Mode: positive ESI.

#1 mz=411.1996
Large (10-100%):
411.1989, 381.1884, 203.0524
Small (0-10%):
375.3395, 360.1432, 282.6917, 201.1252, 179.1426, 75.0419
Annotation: C19H32NaO8+; most likely C19H32O8 as [M+Na]+. No structure assigned. (p = 0.97). RT = 4.6 min.
Peaks:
- m/z 203.0524 C6H12NaO6+
- m/z 381.1884 C18H30NaO7+ (CH2O lost)
- m/z 411.1989 C19H32NaO8+ (precursor)

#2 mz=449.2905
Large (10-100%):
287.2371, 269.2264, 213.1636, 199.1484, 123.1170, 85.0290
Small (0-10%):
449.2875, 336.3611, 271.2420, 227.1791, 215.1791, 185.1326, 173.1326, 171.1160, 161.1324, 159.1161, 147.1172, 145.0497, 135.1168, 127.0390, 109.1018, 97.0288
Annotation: The ion is C26H41O6+. Class: Prenol lipids. (p = 0.98). RT = 4.7 min.
Peaks:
- m/z 85.0290 C4H5O2+
- m/z 109.1018 C8H13+
- m/z 123.1170 C9H15+
- m/z 127.0390 C6H7O3+
- m/z 135.1168 C10H15+
- m/z 145.0497 C6H9O4+
- m/z 147.1172 C11H15+
- m/z 161.1324 C12H17+
- m/z 173.1326 C13H17+
- m/z 185.1326 C14H17+
- m/z 199.1484 C15H19+
- m/z 213.1636 C16H21+
- m/z 215.1791 C16H23+
- m/z 227.1791 C17H23+
- m/z 269.2264 C20H29+
- m/z 287.2371 C20H31O+
- m/z 449.2875 C26H41O6+ (precursor)

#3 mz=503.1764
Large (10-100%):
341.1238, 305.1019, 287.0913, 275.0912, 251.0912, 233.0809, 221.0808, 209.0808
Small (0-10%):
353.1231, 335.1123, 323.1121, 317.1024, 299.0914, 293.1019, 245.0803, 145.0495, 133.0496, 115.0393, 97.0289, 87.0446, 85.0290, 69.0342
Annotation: C22H31O13+; most likely C22H30O13 as [M+H]+. No structure assigned. Class: Organooxygen compounds. (p = 0.95). RT = 4.8 min.
Ranked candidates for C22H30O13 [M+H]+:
- CC1(C)CC(=O)c2c(O)cc(OC3OC(COC4OCC(O)(CO)C4O)C(O)C(O)C3O)cc2O1 (in silico) (12%)
- none of these (88%)
Peaks:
- m/z 85.0290 C4H5O2+
- m/z 87.0446 C4H7O2+
- m/z 97.0289 C5H5O2+
- m/z 115.0393 C5H7O3+
- m/z 133.0496 C5H9O4+
- m/z 209.0808 C11H13O4+
- m/z 221.0808 C12H13O4+
- m/z 233.0809 C13H13O4+
- m/z 251.0912 C13H15O5+
- m/z 275.0912 C15H15O5+
- m/z 305.1019 C16H17O6+
- m/z 323.1121 C16H19O7+
- m/z 341.1238 C16H21O8+

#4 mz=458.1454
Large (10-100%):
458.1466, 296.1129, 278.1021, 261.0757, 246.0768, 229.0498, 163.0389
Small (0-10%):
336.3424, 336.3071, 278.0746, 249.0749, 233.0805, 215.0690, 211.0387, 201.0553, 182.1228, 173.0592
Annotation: C23H24NO9+; most likely C23H23NO9 as [M+H]+. No structure assigned. (p = 0.93). RT = 4.8 min.
Peaks:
- m/z 163.0389 C9H7O3+
- m/z 173.0592 C11H9O2+
- m/z 201.0553 C12H9O3+
- m/z 211.0387 C13H7O3+
- m/z 229.0498 C13H9O4+
- m/z 233.0805 C13H13O4+
- m/z 246.0768 C13H12NO4+
- m/z 249.0749 C13H13O5+
- m/z 261.0757 C14H13O5+
- m/z 278.1021 C14H16NO5+
- m/z 296.1129 C14H18NO6+
- m/z 458.1466 C23H24NO9+ (precursor)

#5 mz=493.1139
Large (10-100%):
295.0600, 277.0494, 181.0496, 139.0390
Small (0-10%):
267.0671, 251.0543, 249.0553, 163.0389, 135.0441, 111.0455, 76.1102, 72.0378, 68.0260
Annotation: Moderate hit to Salvianolic acid C, O=C(C=Cc1ccc(O)c2oc(-c3ccc(O)c(O)c3)cc12)OC(Cc1ccc(O)c(O)c1)C(=O)O; C26H20O10 as [M+H]+. The formula is firmer than the structure. Class: 2-arylbenzofuran flavonoids. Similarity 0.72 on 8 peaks. RT = 5.1 min.
Peaks:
- m/z 135.0441 C8H7O2+
- m/z 139.0390 C7H7O3+
- m/z 163.0389 C9H7O3+
- m/z 181.0496 C9H9O4+
- m/z 249.0553 C16H9O3+
- m/z 277.0494 C17H9O4+
- m/z 295.0600 C17H11O5+

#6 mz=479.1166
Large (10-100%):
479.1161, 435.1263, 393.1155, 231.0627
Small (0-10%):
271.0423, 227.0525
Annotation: C20H24NaO12+; most likely C20H24O12 as [M+Na]+. No structure assigned. (p = 1.00). RT = 5.5 min.
Peaks:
- m/z 231.0627 C11H12NaO4+
- m/z 271.0423 C9H12NaO8+
- m/z 393.1155 C17H22NaO9+ (C3H2O3 lost)
- m/z 435.1263 C19H24NaO10+ (CO2 lost)
- m/z 479.1161 C20H24NaO12+ (precursor)

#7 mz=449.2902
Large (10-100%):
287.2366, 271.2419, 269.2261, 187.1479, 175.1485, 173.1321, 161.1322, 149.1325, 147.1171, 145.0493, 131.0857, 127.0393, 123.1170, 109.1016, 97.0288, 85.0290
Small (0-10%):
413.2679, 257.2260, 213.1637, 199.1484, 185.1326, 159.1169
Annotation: The ion is C26H41O6+. Class: Prenol lipids. (p = 0.98). RT = 5.7 min.
Peaks:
- m/z 85.0290 C4H5O2+
- m/z 97.0288 C5H5O2+
- m/z 109.1016 C8H13+
- m/z 123.1170 C9H15+
- m/z 127.0393 C6H7O3+
- m/z 131.0857 C10H11+
- m/z 145.0493 C6H9O4+
- m/z 147.1171 C11H15+
- m/z 149.1325 C11H17+
- m/z 159.1169 C12H15+
- m/z 161.1322 C12H17+
- m/z 173.1321 C13H17+
- m/z 175.1485 C13H19+
- m/z 185.1326 C14H17+
- m/z 187.1479 C14H19+
- m/z 199.1484 C15H19+
- m/z 213.1637 C16H21+
- m/z 257.2260 C19H29+
- m/z 269.2261 C20H29+
- m/z 271.2419 C20H31+
- m/z 287.2366 C20H31O+
- m/z 413.2679 C26H37O4+ (2 H2O lost)

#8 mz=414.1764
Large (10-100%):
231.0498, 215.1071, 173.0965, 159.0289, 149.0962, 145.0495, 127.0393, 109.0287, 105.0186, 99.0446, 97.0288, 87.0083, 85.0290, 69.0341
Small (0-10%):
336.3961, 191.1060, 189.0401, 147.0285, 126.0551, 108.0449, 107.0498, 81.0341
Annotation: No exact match. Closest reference: a known compound, Cc1cc(OC2OC(COC(=O)CC(=O)O)C(O)C(O)C2O)c(C(C)C)cc1O ([M+NH4]+ 432.1864), shifted by -18.0106 (-H2O). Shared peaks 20, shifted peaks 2. Ion formula C19H28NO9+. The scaffold is a hypothesis. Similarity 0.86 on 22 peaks. RT = 5.8 min.
Peaks:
- m/z 69.0341 C4H5O+
- m/z 81.0341 C5H5O+
- m/z 85.0290 C4H5O2+
- m/z 87.0083 C3H3O3+
- m/z 97.0288 C5H5O2+
- m/z 99.0446 C5H7O2+
- m/z 105.0186 C3H5O4+
- m/z 107.0498 C7H7O+
- m/z 108.0449 C6H6NO+
- m/z 109.0287 C6H5O2+
- m/z 126.0551 C6H8NO2+
- m/z 127.0393 C6H7O3+
- m/z 145.0495 C6H9O4+
- m/z 147.0285 C5H7O5+
- m/z 149.0962 C10H13O+
- m/z 159.0289 C6H7O5+
- m/z 173.0965 C12H13O+
- m/z 189.0401 C7H9O6+
- m/z 191.1060 C12H15O2+
- m/z 231.0498 C9H11O7+

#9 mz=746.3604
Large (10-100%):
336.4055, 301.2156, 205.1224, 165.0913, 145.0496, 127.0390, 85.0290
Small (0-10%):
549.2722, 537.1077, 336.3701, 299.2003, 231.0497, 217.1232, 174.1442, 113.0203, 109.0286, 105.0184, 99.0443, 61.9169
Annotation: C35H56NO16+; most likely C35H52O16 as [M+NH4]+. No structure assigned. Class: Prenol lipids. (p = 0.96). RT = 5.9 min.
Peaks:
- m/z 85.0290 C4H5O2+
- m/z 99.0443 C5H7O2+
- m/z 105.0184 C3H5O4+
- m/z 109.0286 C6H5O2+
- m/z 127.0390 C6H7O3+
- m/z 145.0496 C6H9O4+
- m/z 165.0913 C10H13O2+
- m/z 205.1224 C13H17O2+
- m/z 217.1232 C14H17O2+
- m/z 231.0497 C9H11O7+
- m/z 299.2003 C20H27O2+
- m/z 301.2156 C20H29O2+

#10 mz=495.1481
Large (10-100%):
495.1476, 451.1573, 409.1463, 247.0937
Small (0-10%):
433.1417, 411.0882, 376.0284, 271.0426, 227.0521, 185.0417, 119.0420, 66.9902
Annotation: C21H28NaO12+; most likely C21H28O12 as [M+Na]+. No structure assigned. (p = 0.99). RT = 5.9 min.
Peaks:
- m/z 227.0521 C8H12NaO6+
- m/z 247.0937 C12H16NaO4+
- m/z 271.0426 C9H12NaO8+
- m/z 409.1463 C18H26NaO9+ (C3H2O3 lost)
- m/z 411.0882 C16H20NaO11+ (C5H8O lost)
- m/z 451.1573 C20H28NaO10+ (CO2 lost)
- m/z 495.1476 C21H28NaO12+ (precursor)

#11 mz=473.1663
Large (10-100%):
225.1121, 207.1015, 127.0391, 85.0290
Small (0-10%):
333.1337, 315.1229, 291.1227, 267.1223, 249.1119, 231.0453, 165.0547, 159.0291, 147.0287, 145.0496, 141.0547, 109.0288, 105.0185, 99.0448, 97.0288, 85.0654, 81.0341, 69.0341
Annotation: C21H29O12+; most likely C21H28O12 as [M+H]+. No structure assigned. Class: Organooxygen compounds. (p = 0.93). RT = 5.9 min.
Peaks:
- m/z 85.0290 C4H5O2+
- m/z 85.0654 C5H9O+
- m/z 109.0288 C6H5O2+
- m/z 127.0391 C6H7O3+
- m/z 145.0496 C6H9O4+
- m/z 159.0291 C6H7O5+
- m/z 207.1015 C12H15O3+
- m/z 225.1121 C12H17O4+
- m/z 249.1119 C14H17O4+
- m/z 291.1227 C16H19O5+
- m/z 315.1229 C18H19O5+

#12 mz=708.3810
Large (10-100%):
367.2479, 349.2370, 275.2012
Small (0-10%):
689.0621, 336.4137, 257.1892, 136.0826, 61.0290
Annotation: C33H58NO15+; most likely C33H54O15 as [M+NH4]+. No structure assigned. Class: Fatty Acyls. (p = 0.97). RT = 6.2 min.
Ranked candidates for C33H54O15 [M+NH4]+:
- CCC=CCC1C(=O)C=CC1CCCCCCCC(=O)OC(CO)COC1OC(COC2OC(CO)C(O)C(O)C2O)C(O)C(O)C1O (11%)
- CCC=CCC1C(=O)C=CC1CCCCCCCC(=O)OCC(O)COC1OC(COC2OC(CO)C(O)C(O)C2O)C(O)C(O)C1O (in silico) (4%)
- none of these (85%)
Peaks:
- m/z 61.0290 C2H5O2+
- m/z 257.1892 C18H25O+
- m/z 275.2012 C18H27O2+
- m/z 349.2370 C21H33O4+
- m/z 367.2479 C21H35O5+

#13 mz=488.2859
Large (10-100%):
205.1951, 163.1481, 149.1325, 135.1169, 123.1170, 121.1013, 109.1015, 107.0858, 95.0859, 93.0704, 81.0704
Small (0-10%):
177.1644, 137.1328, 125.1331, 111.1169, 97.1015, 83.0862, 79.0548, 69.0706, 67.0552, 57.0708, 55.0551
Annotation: C24H42NO9+; most likely C24H38O9 as [M+NH4]+. No structure assigned. (p = 0.97). RT = 7.2 min.
Ranked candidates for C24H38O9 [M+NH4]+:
- CC(C)=CCCC(C)=CCCC(C)=CCOC1OC(COC(=O)CC(=O)O)C(O)C(O)C1O (in silico) (11%)
- C=CC(C)(CCC=C(C)CCC=C(C)C)OC1OC(COC(=O)CC(=O)O)C(O)C(O)C1O (in silico) (4%)
- none of these (85%)
Peaks:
- m/z 69.0706 C5H9+
- m/z 81.0704 C6H9+
- m/z 83.0862 C6H11+
- m/z 93.0704 C7H9+
- m/z 95.0859 C7H11+
- m/z 97.1015 C7H13+
- m/z 107.0858 C8H11+
- m/z 109.1015 C8H13+
- m/z 111.1169 C8H15+
- m/z 121.1013 C9H13+
- m/z 123.1170 C9H15+
- m/z 135.1169 C10H15+
- m/z 137.1328 C10H17+
- m/z 149.1325 C11H17+
- m/z 163.1481 C12H19+
- m/z 205.1951 C15H25+

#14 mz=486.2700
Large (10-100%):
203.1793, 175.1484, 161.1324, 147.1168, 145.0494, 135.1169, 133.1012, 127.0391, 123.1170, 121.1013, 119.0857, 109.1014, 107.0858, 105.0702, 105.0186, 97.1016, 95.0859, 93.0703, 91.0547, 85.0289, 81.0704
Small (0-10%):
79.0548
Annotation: C24H40NO9+; most likely C24H36O9 as [M+NH4]+. No structure assigned. Class: Prenol lipids. (p = 0.99). RT = 7.2 min.
Peaks:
- m/z 79.0548 C6H7+
- m/z 81.0704 C6H9+
- m/z 85.0289 C4H5O2+
- m/z 91.0547 C7H7+
- m/z 93.0703 C7H9+
- m/z 95.0859 C7H11+
- m/z 97.1016 C7H13+
- m/z 105.0186 C3H5O4+
- m/z 105.0702 C8H9+
- m/z 107.0858 C8H11+
- m/z 109.1014 C8H13+
- m/z 119.0857 C9H11+
- m/z 121.1013 C9H13+
- m/z 123.1170 C9H15+
- m/z 127.0391 C6H7O3+
- m/z 133.1012 C10H13+
- m/z 135.1169 C10H15+
- m/z 145.0494 C6H9O4+
- m/z 147.1168 C11H15+
- m/z 161.1324 C12H17+
- m/z 175.1484 C13H19+
- m/z 203.1793 C15H23+

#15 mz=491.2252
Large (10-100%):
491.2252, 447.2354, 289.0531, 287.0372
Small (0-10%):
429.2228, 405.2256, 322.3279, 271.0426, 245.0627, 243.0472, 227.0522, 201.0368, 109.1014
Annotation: C24H36NaO9+; most likely C24H36O9 as [M+Na]+. No structure assigned. (p = 0.91). RT = 7.2 min.
Peaks:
- m/z 227.0522 C8H12NaO6+
- m/z 243.0472 C8H12NaO7+
- m/z 245.0627 C8H14NaO7+
- m/z 271.0426 C9H12NaO8+
- m/z 287.0372 C9H12NaO9+
- m/z 289.0531 C9H14NaO9+
- m/z 405.2256 C21H34NaO6+ (C3H2O3 lost)
- m/z 447.2354 C23H36NaO7+ (CO2 lost)
- m/z 491.2252 C24H36NaO9+ (precursor)

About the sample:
Sample origin: Tetradenia riparia
MS platform: Orbitrap Fusion
Sample: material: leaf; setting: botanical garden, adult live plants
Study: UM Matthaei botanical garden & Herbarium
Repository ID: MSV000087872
